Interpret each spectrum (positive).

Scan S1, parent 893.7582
	893.7575;100.0 C56H102NaO6+ (precursor)
	661.9699;4.5
	623.5007;6.6 C39H68NaO4+
	613.5146;12.7 C38H70NaO4+
	611.5020;15.5 C40H67O4+
	601.5233;7.4
	591.5362;8.4
	589.5197;5.3
	395.9211;4.0
	108.9957;3.8
Result: Ion C56H102NaO6+, likely [M+Na]+ of C56H102O6; structure open. RT = 42.9 min

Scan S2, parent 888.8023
	615.5337;13.6 C40H71O4+
	603.5346;15.7 C39H71O4+
	601.5189;80.8 C39H69O4+
	591.5350;94.0 C38H71O4+
	589.5189;100.0 C38H69O4+
	587.5016;6.3 C38H67O4+
	575.5032;8.9 C37H67O4+
	339.2889;4.6 C21H39O3+
	327.2893;3.5
	265.2516;10.8 C18H33O+
	263.2363;9.8 C18H31O+
	253.2527;4.0 C17H33O+
	247.2409;3.6
	245.2259;5.1 C18H29+
	149.1315;5.3 C11H17+
	137.1317;5.0 C10H17+
	135.1163;8.7 C10H15+
	133.1008;3.5
	123.1162;7.7 C9H15+
	121.1005;10.7 C9H13+
	111.1162;4.4 C8H15+
	109.1007;17.8 C8H13+
	107.0850;4.3 C8H11+
	97.1006;10.5 C7H13+
	95.0851;26.5 C7H11+
	83.0851;8.3 C6H11+
	81.0695;20.7 C6H9+
	79.0538;4.0
Result: Level 3: TG 53:3 | C56H102O6 | [M+NH4]+. Sum composition; the individual chains are not resolved. RT = 43.0 min

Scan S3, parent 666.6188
	369.3512;100.0 C27H45+
	287.2729;4.1 C21H35+
	259.2413;4.9 C19H31+
	257.2256;4.0 C19H29+
	247.2408;2.2
	243.2102;6.5 C18H27+
	233.2260;4.0 C17H29+
	229.1949;3.1
	219.2099;3.3
	217.1944;2.3
	215.1790;3.9
	203.1791;3.7
	189.1631;4.2 C14H21+
	175.1476;6.8 C13H19+
	163.1474;2.3
	161.1319;12.7 C12H17+
	149.1320;4.9 C11H17+
	147.1162;12.5 C11H15+
	135.1163;9.2 C10H15+
	123.1163;3.1
	121.1006;3.6
	111.1164;2.2
	109.1007;5.5 C8H13+
	97.1007;3.3
	95.0852;4.8 C7H11+
	83.0851;2.8
	81.0695;3.8
Result: Lipid: CE 18:2 (C45H76O2, [M+NH4]+). RT = 43.2 min

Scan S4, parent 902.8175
	634.2521;5.0
	605.6516;4.9
	605.5419;100.0
	604.5383;85.7
	603.5327;26.0 C39H71O4+
	421.4522;4.7
	266.2547;9.3
	265.2517;11.2 C18H33O+
	184.0734;7.1
	136.1200;5.9
	135.1158;6.4 C10H15+
	121.1000;5.6 C9H13+
	109.1013;9.2 C8H13+
	103.0828;5.0
	97.1011;8.7 C7H13+
	95.0854;14.2 C7H11+
	83.0853;10.0 C6H11+
	81.0697;8.6 C6H9+
	79.0542;5.7 C6H7+
Result: triacylglycerol; TG 54:3; C57H104O6; [M+NH4]+. Only the total of carbons and double bonds is known. RT = 43.2 min

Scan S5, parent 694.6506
	584.9545;6.8
	552.9632;28.9
	525.9009;12.6
	510.9155;19.3
	468.8717;17.2
	441.8060;6.4
	426.8225;20.4
	399.7596;5.9
	397.3831;100.0 C29H49+
	384.7746;24.3
	356.7808;10.5
	243.2113;6.8
	242.2417;5.8
	189.1641;8.4 C14H21+
	175.1471;9.9 C13H19+
	163.1501;5.1
	161.1324;12.7 C12H17+
	147.1169;12.9 C11H15+
	135.1166;15.1 C10H15+
	105.0138;7.2
	95.0853;6.3 C7H11+
Result: Ion C47H84NO2+, likely [M+NH4]+ of C47H80O2; structure open. Likely class: Steroids and steroid derivatives. RT = 43.3 min.
Structure candidates for C47H80O2 [M+NH4]+, most likely first: CCC=CCC=CCC=CCCCCCCCC(=O)OC1CCC2(C)C(CCC3C2CCC2(C)C(C(C)CCC(CC)C(C)C)CCC32)C1 46% | CCCCCCCCCC=CC=CCCCCCC(=O)OC1CCC2(C)C(=CCC3C2CCC2(C)C(C(C)CCC(C)C(C)C)CCC32)C1 3% | not listed 51%

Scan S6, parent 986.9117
	567.2390;6.2
	512.8389;5.6
	298.8786;6.4
	122.8976;5.6
	102.1275;100.0
	85.1011;11.4 C6H13+
Result: Ion formula C63H120NO6+; adduct and structure open. RT = 43.4 min

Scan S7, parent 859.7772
	859.7711;14.9 C55H103O6+ (precursor)
	603.5344;60.9 C39H71O4+
	577.5184;100.0 C37H69O4+
	529.4985;10.5
	511.4871;3.3
	349.2244;3.2
	339.2884;13.8 C21H39O3+
	313.2737;16.9 C19H37O3+
	265.2523;23.2 C18H33O+
	247.2413;9.1 C18H31+
	239.2365;7.6 C16H31O+
	177.1641;3.0
	163.1474;3.5
	151.1479;4.8 C11H19+
	149.1318;8.0 C11H17+
	137.1320;5.0 C10H17+
	135.1163;15.9 C10H15+
	123.1166;8.1 C9H15+
	121.1006;15.6 C9H13+
	111.1163;7.8 C8H15+
	109.1007;23.3 C8H13+
	107.0854;5.3 C8H11+
	97.1009;15.3 C7H13+
	95.0852;31.8 C7H11+
	93.0696;3.4
	85.1010;5.6 C6H13+
	83.0852;19.7 C6H11+
	81.0696;26.4 C6H9+
Result: Ion C55H103O6+, likely [M+H]+ of C55H102O6; structure open. RT = 43.5 min

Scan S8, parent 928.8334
	632.5685;28.1
	631.5651;17.3 C41H75O4+
	630.5535;100.0
	629.5496;43.8 C41H73O4+
	604.5369;44.3
	603.5335;32.7 C39H71O4+
	602.5209;25.3
	601.5198;12.7
	490.1034;7.2
	395.9860;6.1
	266.2548;7.1
	265.2516;18.3 C18H33O+
	163.1485;7.0 C12H19+
	147.0466;5.3
	135.1165;17.9 C10H15+
	134.9624;7.1
	123.1166;12.5 C9H15+
	121.1009;10.0 C9H13+
	109.1007;19.5 C8H13+
	97.1008;13.6 C7H13+
	95.0852;24.1 C7H11+
	83.0852;11.1 C6H11+
	81.0695;22.5 C6H9+
Result: [M+NH4]+ of TG 56:4, C59H106O6 (rule-based lipid annotation). RT = 43.5 min

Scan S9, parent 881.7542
	881.7555;100.0 C55H102NaO6+ (precursor)
	625.5161;15.1 C39H70NaO4+
	603.5345;10.0 C39H71O4+
	599.5005;25.6
	581.5309;1.2
	580.5308;0.7
	577.5187;18.9 C37H69O4+
	305.2440;0.6
	265.2521;2.4 C18H33O+
	239.2367;0.7
	184.0730;0.6
	151.1479;0.5
	149.1317;0.6
	135.1164;1.6 C10H15+
	123.1164;0.9
	121.1008;1.5 C9H13+
	111.1164;0.7
	109.1007;2.0 C8H13+
	97.9775;1.8
	97.9692;2.9
	97.1009;1.4 C7H13+
	95.0851;3.8 C7H11+
	85.1011;0.6
	83.0851;2.0 C6H11+
	81.0695;2.4 C6H9+
	74.0598;0.7
Result: Ion C55H102NaO6+, likely [M+Na]+ of C55H102O6; structure open. RT = 43.5 min

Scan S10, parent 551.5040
	241.2433;13.9
	241.0944;14.8
	240.2393;32.0
	240.0933;17.6
	239.2364;25.0 C16H31O+
	239.0940;16.4
	226.0420;12.2
	223.0816;12.9
	222.0844;17.2
	137.1321;17.0 C10H17+
	124.1195;17.7
	123.1161;49.8 C9H15+
	110.1038;42.3
	109.1006;81.1 C8H13+
	98.1043;24.5
	97.1005;30.7 C7H13+
	96.0883;54.1
	95.0850;100.0 C7H11+
	86.1042;16.7
	85.1007;77.0 C6H13+
	84.0884;26.7
	83.0851;55.4 C6H11+
	82.0728;27.0
	81.0694;67.4 C6H9+
	72.0887;12.5
	71.0852;80.2 C5H11+
	69.0695;30.1 C5H9+
	67.0540;28.1 C5H7+
Result: Ion formula C35H67O4+; adduct and structure open. RT = 43.5 min

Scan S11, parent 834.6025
	653.6102;3.8
	577.5213;3.0
	563.5049;5.7
	537.4907;4.1
	421.9350;2.8
	214.7703;2.9
	185.0773;7.1
	184.0734;100.0 C5H15NO4P+
	97.0523;3.4
	86.0963;5.6 C5H12N+
Result: phosphatidylcholine; PC 40:6; C48H84NO8P; [M+H]+. Only the total of carbons and double bonds is known. RT = 43.6 min

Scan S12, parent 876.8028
	605.5422;69.5
	604.5386;57.4 C39H72O4+•
	603.5349;13.0 C39H71O4+
	581.5420;9.3
	580.5388;8.7
	579.5262;100.0
	578.5228;94.0
	577.5171;36.2 C37H69O4+
	576.5075;12.0 C37H68O4+•
	575.5020;3.4
	266.2558;8.8
	265.2525;11.7 C18H33O+
	240.2400;4.3
	239.2369;4.4 C16H31O+
	184.0732;4.5
	149.1322;4.0
	135.1165;7.4 C10H15+
	123.1166;6.5 C9H15+
	121.1009;8.3 C9H13+
	111.1166;4.9 C8H15+
	110.1043;3.5
	109.1009;11.6 C8H13+
	97.1009;9.1 C7H13+
	96.0887;4.8
	95.0853;22.0 C7H11+
	85.1010;3.3
	83.0853;10.2 C6H11+
	81.0697;16.5 C6H9+
Result: Level 3: TG 52:2 | C55H102O6 | [M+NH4]+. RT = 43.6 min

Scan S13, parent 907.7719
	907.7713;100.0 C57H104NaO6+ (precursor)
	860.3809;1.1
	687.1418;1.0
	651.5286;1.1 C41H72NaO4+
	627.5320;8.8
	625.5163;22.6
	623.5010;11.1 C39H68NaO4+
	605.5497;6.6 C39H73O4+
	603.5345;15.1 C39H71O4+
	601.5174;5.6 C39H69O4+
	555.5887;1.0
	451.9795;1.1
	265.2518;2.0 C18H33O+
	121.1006;1.3 C9H13+
	117.0171;1.0 C4H5O4+
	111.1164;1.3 C8H15+
	109.1010;2.4 C8H13+
	107.0847;1.4 C8H11+
	100.8676;1.7
	100.8599;2.6
	97.1006;1.6 C7H13+
	95.0850;3.9 C7H11+
	83.0849;2.0 C6H11+
	81.0695;2.9 C6H9+
Result: Ion C57H104NaO6+, likely [M+Na]+ of C57H104O6; structure open. RT = 43.6 min

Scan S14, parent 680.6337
	680.6334;91.5 C46H82NO2+ (precursor)
	607.3961;3.6
	573.4874;3.2
	456.0737;2.9
	435.0400;3.2
	369.3500;14.3 C27H45+
	312.3253;3.2
	312.2890;100.0 C19H38NO2+
	304.7635;2.9
	147.1166;3.5
	135.1173;3.5
	95.0855;5.0 C7H11+
Result: Precursor ion composition C46H82NO2+; no structure assigned. RT = 43.6 min

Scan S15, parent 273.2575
	273.2567;31.9 C20H33+ (precursor)
	203.1789;10.2 C15H23+ (loss of C5H10)
	189.1631;16.1 C14H21+ (loss of C6H12)
	177.1639;5.2 C13H21+ (loss of C7H12)
	175.1475;18.4 C13H19+ (loss of C7H14)
	161.1320;59.9 C12H17+ (loss of C8H16)
	147.1163;100.0 C11H15+ (loss of C9H18)
	135.1163;24.1 C10H15+ (loss of C10H18)
	133.1006;64.4 C10H13+ (loss of C10H20)
	123.1165;14.3 C9H15+ (loss of C11H18)
	121.1006;34.9 C9H13+ (loss of C11H20)
	119.0851;64.2 C9H11+ (loss of C11H22)
	109.1007;51.0 C8H13+ (loss of C12H20)
	107.0851;46.7 C8H11+ (loss of C12H22)
	105.0694;65.5 C8H9+ (loss of C12H24)
	97.1010;8.9 C7H13+ (loss of C13H20)
	95.0852;74.1 C7H11+ (loss of C13H22)
	93.0695;35.4 C7H9+ (loss of C13H24)
	91.0539;19.8 C7H7+ (loss of C13H26)
	85.1013;4.9 C6H13+ (loss of C14H20)
	83.0852;21.4 C6H11+ (loss of C14H22)
	81.0696;56.7 C6H9+ (loss of C14H24)
	79.0538;18.0 C6H7+ (loss of C14H26)
	71.0852;18.3 C5H11+
	69.0697;35.5 C5H9+
	67.0541;13.4 C5H7+
	57.0698;26.2 C4H9+
	55.0541;15.0 C4H7+
Result: Ion formula C20H33+; adduct and structure open. RT = 43.7 min

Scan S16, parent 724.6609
	295.9571;6.6
	129.0537;6.4 C6H9O3+
	100.1119;12.4
	96.9666;5.5
	74.0962;18.7
	74.0599;100.0
Result: Precursor ion composition C48H86NO3+; no structure assigned. RT = 43.8 min

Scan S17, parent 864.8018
	605.5472;5.7 C39H73O4+
	591.6428;3.7
	591.5346;92.5 C38H71O4+
	577.6220;4.6
	577.5187;80.1 C37H69O4+
	565.6193;3.9
	565.5186;100.0 C36H69O4+
	563.5016;8.6 C36H67O4+
	436.0799;2.5
	425.4166;2.6
	265.2530;10.2
	247.2413;4.2 C18H31+
	239.2362;7.4 C16H31O+
	169.0043;2.5
	163.1474;2.4
	151.1479;3.5
	137.1320;5.5 C10H17+
	135.1163;4.4 C10H15+
	123.1164;6.8 C9H15+
	121.1010;5.9 C9H13+
	115.1191;2.8
	111.1171;3.6
	109.1010;12.9 C8H13+
	97.1008;12.5 C7H13+
	95.0852;21.1 C7H11+
	85.1007;4.4 C6H13+
	83.0852;14.4 C6H11+
	81.0696;11.4 C6H9+
Result: [M+NH4]+ of TG 51:1, C54H102O6 (rule-based lipid annotation). Only the total of carbons and double bonds is known. RT = 43.8 min

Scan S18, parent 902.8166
	630.5550;4.0
	606.5530;30.2
	605.5497;12.9 C39H73O4+
	604.5373;100.0
	603.5339;48.5 C39H71O4+
	602.5218;28.2
	601.5184;13.6 C39H69O4+
	578.5226;4.6
	577.5186;2.9
	340.2913;3.0
	339.2895;6.8 C21H39O3+
	266.2552;4.9
	265.2521;10.0 C18H33O+
	263.2361;3.1
	247.2410;4.5 C18H31+
	149.1318;3.8
	137.1315;3.2
	135.1164;7.1 C10H15+
	123.1163;5.7 C9H15+
	121.1008;7.7 C9H13+
	111.1164;3.8
	109.1007;12.6 C8H13+
	107.0852;2.8
	97.1007;8.1 C7H13+
	95.0851;16.1 C7H11+
	93.0694;3.8
	83.0851;8.6 C6H11+
	81.0695;14.5 C6H9+
Result: [M+NH4]+ of TG 54:3, C57H104O6 (rule-based lipid annotation). Sum composition; the individual chains are not resolved. RT = 43.8 min

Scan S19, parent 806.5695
	624.5103;2.3
	185.0764;12.9
	184.0731;100.0 C5H15NO4P+
	86.0962;6.5 C5H12N+
Result: [M+H]+ of PC 38:6, C46H80NO8P (rule-based lipid annotation). Sum composition; the individual chains are not resolved. RT = 43.8 min

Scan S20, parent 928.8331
	631.5669;13.7
	629.5508;100.0 C41H73O4+
	627.5349;82.2 C41H71O4+
	605.5510;88.9
	603.5355;22.2
	599.5046;7.8
	345.2786;5.2 C23H37O2+
	341.3043;6.3 C21H41O3+
	339.2892;9.6 C21H39O3+
	289.2524;25.6 C20H33O+
	271.2408;10.4 C20H31+
	265.2514;12.2 C18H33O+
	247.2429;5.0
	163.1478;11.4 C12H19+
	149.1319;7.9 C11H17+
	135.1164;15.4 C10H15+
	123.1161;9.3 C9H15+
	121.1004;19.3 C9H13+
	111.1168;5.1 C8H15+
	109.1006;25.0 C8H13+
	107.0849;13.2 C8H11+
	97.1009;11.4 C7H13+
	95.0851;32.9 C7H11+
	93.0697;10.0 C7H9+
	85.1007;7.0 C6H13+
	83.0852;13.3 C6H11+
	81.0695;27.4 C6H9+
	79.0538;8.6 C6H7+
Result: Level 3: TG 56:4 | C59H106O6 | [M+NH4]+. RT = 43.9 min

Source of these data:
Organism or sample type: Homo sapiens
Acquired on: Orbitrap Eclipse
Preparation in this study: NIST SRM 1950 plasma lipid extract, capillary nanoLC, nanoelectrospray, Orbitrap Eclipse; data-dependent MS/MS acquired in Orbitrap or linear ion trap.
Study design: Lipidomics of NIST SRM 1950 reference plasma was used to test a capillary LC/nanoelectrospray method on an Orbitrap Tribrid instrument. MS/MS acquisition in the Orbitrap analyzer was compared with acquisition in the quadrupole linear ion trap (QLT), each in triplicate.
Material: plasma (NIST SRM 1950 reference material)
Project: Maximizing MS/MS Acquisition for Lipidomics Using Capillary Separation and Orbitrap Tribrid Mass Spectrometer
Keywords: lipidomics, nanoLC, tribrid instrument
